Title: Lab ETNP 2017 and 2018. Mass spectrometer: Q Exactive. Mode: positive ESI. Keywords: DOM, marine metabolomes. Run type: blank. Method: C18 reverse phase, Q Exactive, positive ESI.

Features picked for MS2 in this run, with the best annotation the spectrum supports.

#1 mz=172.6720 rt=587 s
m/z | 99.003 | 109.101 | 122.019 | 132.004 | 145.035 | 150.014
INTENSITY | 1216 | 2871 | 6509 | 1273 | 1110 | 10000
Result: Unassigned.

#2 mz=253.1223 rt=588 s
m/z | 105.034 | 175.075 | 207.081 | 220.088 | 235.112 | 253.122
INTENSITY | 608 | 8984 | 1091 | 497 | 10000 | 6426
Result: Composition C17H17O2+; not identified further. May be an in-source fragment.
Peak formulas, by exact mass: 105.034 C7H5O+; 175.075 C11H11O2+; 207.081 C15H11O+; 235.112 C17H15O+; 253.122 precursor

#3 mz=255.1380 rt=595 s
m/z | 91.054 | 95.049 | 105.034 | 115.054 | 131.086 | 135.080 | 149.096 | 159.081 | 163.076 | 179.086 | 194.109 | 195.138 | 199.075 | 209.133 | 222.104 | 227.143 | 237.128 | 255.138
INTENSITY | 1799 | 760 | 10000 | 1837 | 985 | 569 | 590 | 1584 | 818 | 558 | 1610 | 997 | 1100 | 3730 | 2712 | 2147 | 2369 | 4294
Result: Composition C17H19O2+; not identified further.
Peak formulas, by exact mass: 91.054 C7H7+; 95.049 C6H7O+; 105.034 C7H5O+; 115.054 C9H7+; 131.086 C10H11+; 135.080 C9H11O+; 149.096 C10H13O+; 159.081 C11H11O+; 163.076 C10H11O2+; 179.086 C14H11+; 194.109 C15H14+•; 199.075 C13H11O2+; 209.133 C16H17+; 222.104 C16H14O+•; 227.143 C16H19O+; 237.128 C17H17O+; 255.138 precursor
